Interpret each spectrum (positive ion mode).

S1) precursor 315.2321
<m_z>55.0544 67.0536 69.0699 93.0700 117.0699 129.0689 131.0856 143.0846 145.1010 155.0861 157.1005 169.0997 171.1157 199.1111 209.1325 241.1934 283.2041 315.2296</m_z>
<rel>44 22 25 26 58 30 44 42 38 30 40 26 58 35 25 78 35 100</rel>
<label>"C4H7+" "C5H7+" "C5H9+" "C7H9+" "C9H9+ loss of C12H22O2" "C10H9+ loss of C11H22O2" "C10H11+ loss of C11H20O2" "C11H11+ loss of C10H20O2" "C11H13+ loss of C10H18O2" "C12H11+ loss of C9H20O2" "C12H13+ loss of C9H18O2" "" "C13H15+ loss of C8H16O2" "C14H15O+ loss of C7H16O" "" "C18H25+ loss of C3H6O2" "C20H27O+ loss of CH4O" "C21H31O2+ precursor"</label>
ID: Ion formula C21H31O2+; adduct and structure open.

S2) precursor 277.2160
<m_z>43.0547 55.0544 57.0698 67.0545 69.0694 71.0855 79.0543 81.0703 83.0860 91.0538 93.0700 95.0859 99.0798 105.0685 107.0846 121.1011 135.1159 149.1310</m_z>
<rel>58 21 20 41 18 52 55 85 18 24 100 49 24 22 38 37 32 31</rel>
<label>"C3H7+" "C4H7+" "C4H9+" "C5H7+" "C5H9+" "C5H11+" "C6H7+ loss of C12H22O2" "C6H9+ loss of C12H20O2" "C6H11+ loss of C12H18O2" "C7H7+ loss of C11H22O2" "C7H9+ loss of C11H20O2" "C7H11+ loss of C11H18O2" "C6H11O+ loss of C12H18O" "" "C8H11+ loss of C10H18O2" "C9H13+ loss of C9H16O2" "C10H15+ loss of C8H14O2" ""</label>
ID: Ion formula C18H29O2+; adduct and structure open. Class: Fatty Acyls.

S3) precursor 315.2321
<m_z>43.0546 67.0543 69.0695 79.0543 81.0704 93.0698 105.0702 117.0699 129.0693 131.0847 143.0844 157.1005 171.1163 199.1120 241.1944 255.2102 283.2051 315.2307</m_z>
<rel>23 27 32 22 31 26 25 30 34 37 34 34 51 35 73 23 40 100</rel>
<label>"C3H7+" "C5H7+" "C5H9+" "C6H7+" "C6H9+" "C7H9+" "C8H9+" "C9H9+ loss of C12H22O2" "C10H9+ loss of C11H22O2" "C10H11+ loss of C11H20O2" "C11H11+ loss of C10H20O2" "C12H13+ loss of C9H18O2" "C13H15+ loss of C8H16O2" "C14H15O+ loss of C7H16O" "C18H25+ loss of C3H6O2" "C19H27+ loss of C2H4O2" "C20H27O+ loss of CH4O" "C21H31O2+ precursor"</label>
ID: Ion formula C21H31O2+; adduct and structure open.

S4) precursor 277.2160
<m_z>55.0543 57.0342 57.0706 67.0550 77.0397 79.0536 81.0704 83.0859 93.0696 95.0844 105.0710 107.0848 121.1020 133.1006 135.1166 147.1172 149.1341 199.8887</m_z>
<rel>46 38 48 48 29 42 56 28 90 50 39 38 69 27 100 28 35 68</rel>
<label>"C4H7+" "C3H5O+" "C4H9+" "C5H7+" "" "C6H7+ loss of C12H22O2" "C6H9+ loss of C12H20O2" "C6H11+ loss of C12H18O2" "C7H9+ loss of C11H20O2" "C7H11+ loss of C11H18O2" "" "C8H11+ loss of C10H18O2" "" "C10H13+ loss of C8H16O2" "C10H15+ loss of C8H14O2" "C11H15+ loss of C7H14O2" "" ""</label>
ID: Ion formula C18H29O2+; adduct and structure open.

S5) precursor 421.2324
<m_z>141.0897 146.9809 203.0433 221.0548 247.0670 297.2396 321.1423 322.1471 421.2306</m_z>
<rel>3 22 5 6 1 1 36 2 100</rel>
<label>"C8H13O2+" "C2H5NaO4P+" "C6H13NaO4P+" "C6H15NaO5P+" "" "" "C12H27NaO6P+ loss of C6H12O" "" "C18H39NaO7P+ precursor"</label>
ID: C18H39NaO7P+; most likely C18H39O7P as [M+Na]+. No structure assigned. Class: Organic phosphoric acids and derivatives.
Chance of each structure for C18H39O7P [M+Na]+: Tri(butoxyethyl)phosphate, CCCCOCCOP(=O)(OCCOCCCC)OCCOCCCC (0.17); something else (0.83)

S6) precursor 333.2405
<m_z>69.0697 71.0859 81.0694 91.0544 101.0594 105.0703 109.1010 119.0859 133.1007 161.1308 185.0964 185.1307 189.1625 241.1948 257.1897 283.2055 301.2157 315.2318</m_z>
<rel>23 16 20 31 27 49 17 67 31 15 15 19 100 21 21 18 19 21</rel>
<label>"C5H9+" "C5H11+" "C6H9+" "C7H7+" "C5H9O2+" "C8H9+" "C8H13+" "C9H11+" "C10H13+" "" "" "" "C14H21+ loss of C7H12O3" "C18H25+ loss of C3H8O3" "C18H25O+ loss of C3H8O2" "C20H27O+ loss of CH6O2" "C20H29O2+ loss of CH4O" "C21H31O2+ loss of H2O"</label>
ID: Ion formula C21H33O3+; adduct and structure open.

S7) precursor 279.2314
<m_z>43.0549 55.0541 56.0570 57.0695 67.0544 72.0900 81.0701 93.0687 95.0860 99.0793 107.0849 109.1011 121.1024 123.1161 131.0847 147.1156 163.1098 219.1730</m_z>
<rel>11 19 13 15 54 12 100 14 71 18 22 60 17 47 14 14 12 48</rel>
<label>"C3H7+" "C4H7+" "" "C4H9+" "C5H7+" "" "C6H9+ loss of C12H22O2" "C7H9+ loss of C11H22O2" "C7H11+ loss of C11H20O2" "C6H11O+ loss of C12H20O" "C8H11+ loss of C10H20O2" "C8H13+ loss of C10H18O2" "" "C9H15+ loss of C9H16O2" "C10H11+ loss of C8H20O2" "C11H15+ loss of C7H16O2" "" "C15H23O+ loss of C3H8O"</label>
ID: Ion formula C18H31O2+; adduct and structure open.

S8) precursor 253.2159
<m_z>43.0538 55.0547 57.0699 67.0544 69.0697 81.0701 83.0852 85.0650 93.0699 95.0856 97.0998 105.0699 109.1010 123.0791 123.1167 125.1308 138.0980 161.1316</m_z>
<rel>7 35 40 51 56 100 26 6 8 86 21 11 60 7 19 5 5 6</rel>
<label>"C3H7+" "C4H7+ loss of C12H22O2" "C4H9+ loss of C12H20O2" "C5H7+ loss of C11H22O2" "C5H9+ loss of C11H20O2" "C6H9+ loss of C10H20O2" "C6H11+ loss of C10H18O2" "C5H9O+ loss of C11H20O" "C7H9+ loss of C9H20O2" "C7H11+ loss of C9H18O2" "" "C8H9+ loss of C8H20O2" "C8H13+ loss of C8H16O2" "" "C9H15+ loss of C7H14O2" "" "" ""</label>
ID: Ion formula C16H29O2+; adduct and structure open. Class: Fatty Acyls.

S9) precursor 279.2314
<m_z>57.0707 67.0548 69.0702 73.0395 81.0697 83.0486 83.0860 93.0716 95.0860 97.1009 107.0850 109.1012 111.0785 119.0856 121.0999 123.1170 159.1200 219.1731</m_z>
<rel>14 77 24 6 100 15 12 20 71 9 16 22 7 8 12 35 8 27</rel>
<label>"C4H9+" "C5H7+" "C5H9+" "" "C6H9+ loss of C12H22O2" "C5H7O+ loss of C13H24O" "C6H11+ loss of C12H20O2" "" "C7H11+ loss of C11H20O2" "C7H13+ loss of C11H18O2" "C8H11+ loss of C10H20O2" "C8H13+ loss of C10H18O2" "" "C9H11+ loss of C9H20O2" "" "C9H15+ loss of C9H16O2" "" "C15H23O+ loss of C3H8O"</label>
ID: Ion formula C18H31O2+; adduct and structure open.

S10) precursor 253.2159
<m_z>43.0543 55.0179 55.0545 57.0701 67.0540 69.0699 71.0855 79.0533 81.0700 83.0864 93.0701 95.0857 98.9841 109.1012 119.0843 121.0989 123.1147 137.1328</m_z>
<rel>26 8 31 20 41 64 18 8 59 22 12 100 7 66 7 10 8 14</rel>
<label>"C3H7+" "C3H3O+ loss of C13H26O" "C4H7+ loss of C12H22O2" "C4H9+ loss of C12H20O2" "C5H7+ loss of C11H22O2" "C5H9+ loss of C11H20O2" "C5H11+ loss of C11H18O2" "C6H7+ loss of C10H22O2" "C6H9+ loss of C10H20O2" "" "C7H9+ loss of C9H20O2" "C7H11+ loss of C9H18O2" "" "C8H13+ loss of C8H16O2" "C9H11+ loss of C7H18O2" "" "" "C10H17+ loss of C6H12O2"</label>
ID: Ion formula C16H29O2+; adduct and structure open.

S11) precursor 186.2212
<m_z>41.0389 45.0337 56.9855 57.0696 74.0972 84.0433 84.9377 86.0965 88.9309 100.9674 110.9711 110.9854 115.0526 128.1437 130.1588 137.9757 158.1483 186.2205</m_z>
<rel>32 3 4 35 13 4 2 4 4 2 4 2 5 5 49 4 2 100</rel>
<label>"C3H5+ loss of C9H23N" "" "" "C4H9+ loss of C8H19N" "C4H12N+ loss of C8H16" "" "" "C5H12N+ loss of C7H16" "" "" "" "" "" "C8H18N+ loss of C4H10" "C8H20N+ loss of C4H8" "" "" "C12H28N+ precursor"</label>
ID: Ion formula C12H28N+; adduct and structure open.

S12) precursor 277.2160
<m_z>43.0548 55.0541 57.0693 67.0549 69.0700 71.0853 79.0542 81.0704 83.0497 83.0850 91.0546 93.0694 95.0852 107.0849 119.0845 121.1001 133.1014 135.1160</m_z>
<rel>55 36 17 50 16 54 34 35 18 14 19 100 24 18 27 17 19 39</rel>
<label>"C3H7+" "C4H7+" "C4H9+" "C5H7+" "C5H9+" "C5H11+" "C6H7+ loss of C12H22O2" "C6H9+ loss of C12H20O2" "C5H7O+ loss of C13H22O" "C6H11+ loss of C12H18O2" "C7H7+ loss of C11H22O2" "C7H9+ loss of C11H20O2" "C7H11+ loss of C11H18O2" "C8H11+ loss of C10H18O2" "C9H11+ loss of C9H18O2" "C9H13+ loss of C9H16O2" "C10H13+ loss of C8H16O2" "C10H15+ loss of C8H14O2"</label>
ID: Ion formula C18H29O2+; adduct and structure open.

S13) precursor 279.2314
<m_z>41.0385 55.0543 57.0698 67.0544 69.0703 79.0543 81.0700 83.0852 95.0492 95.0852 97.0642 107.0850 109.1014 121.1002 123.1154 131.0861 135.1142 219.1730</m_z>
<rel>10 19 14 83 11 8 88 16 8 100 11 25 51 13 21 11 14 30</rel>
<label>"C3H5+" "C4H7+" "C4H9+" "C5H7+" "C5H9+" "C6H7+" "C6H9+ loss of C12H22O2" "C6H11+ loss of C12H20O2" "C6H7O+ loss of C12H24O" "C7H11+ loss of C11H20O2" "C6H9O+ loss of C12H22O" "C8H11+ loss of C10H20O2" "C8H13+ loss of C10H18O2" "C9H13+ loss of C9H18O2" "" "C10H11+ loss of C8H20O2" "" "C15H23O+ loss of C3H8O"</label>
ID: Ion formula C18H31O2+; adduct and structure open.

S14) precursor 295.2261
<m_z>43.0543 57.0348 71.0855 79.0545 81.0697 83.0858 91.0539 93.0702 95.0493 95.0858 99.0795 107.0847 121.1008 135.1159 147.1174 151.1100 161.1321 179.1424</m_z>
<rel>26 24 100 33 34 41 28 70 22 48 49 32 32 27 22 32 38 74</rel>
<label>"" "" "C5H11+" "C6H7+" "C6H9+" "C6H11+" "C7H7+" "C7H9+" "C6H7O+" "C7H11+" "C6H11O+ loss of C12H20O2" "C8H11+ loss of C10H20O3" "C9H13+ loss of C9H18O3" "C10H15+ loss of C8H16O3" "C11H15+ loss of C7H16O3" "" "C12H17+ loss of C6H14O3" "C12H19O+ loss of C6H12O2"</label>
ID: Tentative: FA 18:3;O (C18H30O3, [M+H]+).

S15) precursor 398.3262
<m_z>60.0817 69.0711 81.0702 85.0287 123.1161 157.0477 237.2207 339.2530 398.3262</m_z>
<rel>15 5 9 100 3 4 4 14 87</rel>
<label>"" "" "C6H9+" "C4H5O2+" "" "" "C16H29O+ loss of C7H15NO3" "C20H35O4+ loss of C3H9N" "C23H44NO4+ precursor"</label>
ID: [M+H]+ of CAR 16:1, C23H43NO4 (rule-based lipid annotation).

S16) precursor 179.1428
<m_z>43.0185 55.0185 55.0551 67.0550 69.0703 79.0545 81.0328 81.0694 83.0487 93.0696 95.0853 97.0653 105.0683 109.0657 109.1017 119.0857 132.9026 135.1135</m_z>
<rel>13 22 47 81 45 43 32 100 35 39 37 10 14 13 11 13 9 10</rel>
<label>"C2H3O+ loss of C10H16" "C3H3O+ loss of C9H16" "" "C5H7+ loss of C7H12O" "C5H9+ loss of C7H10O" "C6H7+ loss of C6H12O" "C5H5O+ loss of C7H14" "C6H9+ loss of C6H10O" "C5H7O+ loss of C7H12" "C7H9+ loss of C5H10O" "C7H11+ loss of C5H8O" "C6H9O+ loss of C6H10" "" "" "C8H13+ loss of C4H6O" "C9H11+ loss of C3H8O" "" ""</label>
ID: Ion formula C12H19O+; adduct and structure open.
Chance of each structure for C12H18O [M+H]+: cyclododec-3-yn-1-one, O=C1CC#CCCCCCCCC1 (0.10); something else (0.90)

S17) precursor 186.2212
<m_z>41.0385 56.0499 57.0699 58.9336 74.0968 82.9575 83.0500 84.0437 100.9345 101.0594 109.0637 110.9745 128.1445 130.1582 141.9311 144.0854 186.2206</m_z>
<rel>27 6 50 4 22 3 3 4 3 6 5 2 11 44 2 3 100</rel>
<label>"C3H5+ loss of C9H23N" "" "C4H9+ loss of C8H19N" "" "C4H12N+ loss of C8H16" "" "" "" "" "" "" "" "" "C8H20N+ loss of C4H8" "" "" "C12H28N+ precursor"</label>
ID: Ion formula C12H28N+; adduct and structure open. Class: Organonitrogen compounds.

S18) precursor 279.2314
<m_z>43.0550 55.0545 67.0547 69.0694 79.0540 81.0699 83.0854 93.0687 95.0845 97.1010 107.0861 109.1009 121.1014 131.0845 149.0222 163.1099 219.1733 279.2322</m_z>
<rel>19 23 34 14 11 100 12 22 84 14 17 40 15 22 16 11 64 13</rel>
<label>"C3H7+" "C4H7+" "C5H7+" "C5H9+" "C6H7+" "C6H9+ loss of C12H22O2" "C6H11+ loss of C12H20O2" "C7H9+ loss of C11H22O2" "C7H11+ loss of C11H20O2" "C7H13+ loss of C11H18O2" "C8H11+ loss of C10H20O2" "C8H13+ loss of C10H18O2" "C9H13+ loss of C9H18O2" "C10H11+ loss of C8H20O2" "" "" "C15H23O+ loss of C3H8O" "C18H31O2+ precursor"</label>
ID: Ion formula C18H31O2+; adduct and structure open.

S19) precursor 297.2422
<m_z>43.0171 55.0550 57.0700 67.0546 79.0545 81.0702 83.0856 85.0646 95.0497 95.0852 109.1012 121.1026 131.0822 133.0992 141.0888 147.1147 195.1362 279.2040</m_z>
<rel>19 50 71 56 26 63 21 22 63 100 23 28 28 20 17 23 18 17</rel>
<label>"C2H3O+" "C4H7+" "C4H9+" "C5H7+" "C6H7+" "C6H9+" "C6H11+" "C5H9O+" "C6H7O+" "C7H11+" "C8H13+ loss of C10H20O3" "" "" "" "" "" "" ""</label>
ID: Ion formula C18H33O3+; adduct and structure open.

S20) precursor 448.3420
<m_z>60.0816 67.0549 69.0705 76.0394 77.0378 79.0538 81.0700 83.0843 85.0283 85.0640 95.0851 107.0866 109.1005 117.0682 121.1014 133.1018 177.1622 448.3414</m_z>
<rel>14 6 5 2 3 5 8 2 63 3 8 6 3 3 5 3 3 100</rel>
<label>"C3H10N+" "C5H7+" "C5H9+" "" "C6H5+" "C6H7+" "C6H9+" "" "C4H5O2+" "C5H9O+" "C7H11+" "" "C8H13+" "" "C9H13+" "C10H13+" "" "C27H46NO4+ precursor"</label>
ID: Ion formula C27H46NO4+; adduct and structure open.

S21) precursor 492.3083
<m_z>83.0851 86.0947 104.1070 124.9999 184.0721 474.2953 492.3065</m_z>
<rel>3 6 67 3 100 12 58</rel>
<label>"" "" "C5H14NO+" "" "C5H15NO4P+" "C24H45NO6P+ loss of H2O" "C24H47NO7P+ precursor"</label>
ID: Lipid: LPC 16:2 (C24H46NO7P, [M+H]+).

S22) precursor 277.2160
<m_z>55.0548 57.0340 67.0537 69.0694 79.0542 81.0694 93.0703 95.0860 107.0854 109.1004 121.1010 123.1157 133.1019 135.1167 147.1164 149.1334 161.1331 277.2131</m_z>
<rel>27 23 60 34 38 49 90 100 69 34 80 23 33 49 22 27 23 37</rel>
<label>"C4H7+" "C3H5O+" "C5H7+" "C5H9+" "C6H7+ loss of C12H22O2" "C6H9+ loss of C12H20O2" "C7H9+ loss of C11H20O2" "C7H11+ loss of C11H18O2" "C8H11+ loss of C10H18O2" "C8H13+ loss of C10H16O2" "C9H13+ loss of C9H16O2" "C9H15+ loss of C9H14O2" "" "C10H15+ loss of C8H14O2" "C11H15+ loss of C7H14O2" "" "C12H17+ loss of C6H12O2" "C18H29O2+ precursor"</label>
ID: Ion formula C18H29O2+; adduct and structure open.

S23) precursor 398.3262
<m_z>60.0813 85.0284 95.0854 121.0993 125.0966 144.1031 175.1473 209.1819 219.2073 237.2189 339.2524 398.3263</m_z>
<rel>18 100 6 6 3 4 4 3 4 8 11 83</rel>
<label>"C3H10N+" "C4H5O2+" "C7H11+" "" "" "" "C13H19+" "" "" "" "C20H35O4+ loss of C3H9N" "C23H44NO4+ precursor"</label>
ID: Lipid: CAR 16:1 (C23H43NO4, [M+H]+).

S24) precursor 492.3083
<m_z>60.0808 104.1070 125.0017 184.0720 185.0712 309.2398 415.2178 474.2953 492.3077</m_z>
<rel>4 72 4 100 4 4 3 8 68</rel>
<label>"C3H10N+" "C5H14NO+" "" "C5H15NO4P+" "" "" "" "C24H45NO6P+ loss of H2O" "C24H47NO7P+ precursor"</label>
ID: lysophosphatidylcholine; LPC 16:2; C24H46NO7P; [M+H]+.

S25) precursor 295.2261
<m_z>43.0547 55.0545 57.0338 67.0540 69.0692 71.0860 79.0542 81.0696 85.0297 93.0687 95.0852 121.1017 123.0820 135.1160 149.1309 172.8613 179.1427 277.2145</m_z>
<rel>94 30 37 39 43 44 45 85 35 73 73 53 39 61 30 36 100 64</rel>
<label>"C3H7+" "C4H7+" "C3H5O+" "C5H7+" "C5H9+" "C5H11+" "C6H7+" "C6H9+" "" "C7H9+" "C7H11+" "C9H13+ loss of C9H18O3" "" "C10H15+ loss of C8H16O3" "" "" "C12H19O+ loss of C6H12O2" "C18H29O2+ loss of H2O"</label>
ID: Ion formula C18H31O3+; adduct and structure open.

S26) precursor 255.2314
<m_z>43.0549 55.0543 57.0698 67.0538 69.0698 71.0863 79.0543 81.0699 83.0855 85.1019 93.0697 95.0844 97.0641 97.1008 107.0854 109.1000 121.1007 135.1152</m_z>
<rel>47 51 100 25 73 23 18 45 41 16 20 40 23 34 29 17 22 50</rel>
<label>"C3H7+" "C4H7+" "C4H9+ loss of C12H22O2" "C5H7+ loss of C11H24O2" "C5H9+ loss of C11H22O2" "C5H11+ loss of C11H20O2" "C6H7+ loss of C10H24O2" "C6H9+ loss of C10H22O2" "C6H11+ loss of C10H20O2" "C6H13+ loss of C10H18O2" "C7H9+ loss of C9H22O2" "C7H11+ loss of C9H20O2" "C6H9O+ loss of C10H22O" "C7H13+ loss of C9H18O2" "C8H11+ loss of C8H20O2" "C8H13+ loss of C8H18O2" "C9H13+ loss of C7H18O2" ""</label>
ID: Ion formula C16H31O2+; adduct and structure open.

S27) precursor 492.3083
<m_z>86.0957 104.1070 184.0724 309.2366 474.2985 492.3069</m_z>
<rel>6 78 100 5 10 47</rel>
<label>"C5H12N+" "C5H14NO+" "C5H15NO4P+" "" "C24H45NO6P+ loss of H2O" "C24H47NO7P+ precursor"</label>
ID: Fragments are those of a lysophosphatidylcholine. Mass fits LPC 16:2, C24H46NO7P, as [M+H]+.

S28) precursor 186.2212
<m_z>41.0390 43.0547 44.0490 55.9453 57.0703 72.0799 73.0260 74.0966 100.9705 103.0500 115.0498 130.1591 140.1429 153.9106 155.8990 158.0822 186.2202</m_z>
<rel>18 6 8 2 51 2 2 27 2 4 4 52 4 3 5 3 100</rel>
<label>"C3H5+ loss of C9H23N" "C3H7+ loss of C9H21N" "C2H6N+ loss of C10H22" "" "C4H9+ loss of C8H19N" "C4H10N+ loss of C8H18" "" "C4H12N+ loss of C8H16" "" "" "" "C8H20N+ loss of C4H8" "" "" "" "" "C12H28N+ precursor"</label>
ID: Ion formula C12H28N+; adduct and structure open. Class: Organonitrogen compounds.

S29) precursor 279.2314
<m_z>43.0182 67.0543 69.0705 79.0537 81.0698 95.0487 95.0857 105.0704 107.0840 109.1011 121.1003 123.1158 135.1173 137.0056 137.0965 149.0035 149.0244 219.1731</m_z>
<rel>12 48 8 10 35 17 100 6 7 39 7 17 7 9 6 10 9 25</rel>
<label>"C2H3O+" "C5H7+" "C5H9+" "C6H7+" "C6H9+ loss of C12H22O2" "C6H7O+ loss of C12H24O" "C7H11+ loss of C11H20O2" "C8H9+ loss of C10H22O2" "" "C8H13+ loss of C10H18O2" "C9H13+ loss of C9H18O2" "C9H15+ loss of C9H16O2" "C10H15+ loss of C8H16O2" "" "C9H13O+ loss of C9H18O" "" "" "C15H23O+ loss of C3H8O"</label>
ID: Ion formula C18H31O2+; adduct and structure open.

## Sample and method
Organism or sample type: Homo sapiens
MS platform: 6545 Q-TOF LC/MS
Study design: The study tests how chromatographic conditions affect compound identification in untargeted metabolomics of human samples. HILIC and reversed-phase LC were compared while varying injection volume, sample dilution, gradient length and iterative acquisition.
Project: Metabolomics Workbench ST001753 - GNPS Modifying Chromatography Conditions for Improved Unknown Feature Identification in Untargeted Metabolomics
Tags: GNPS
Repository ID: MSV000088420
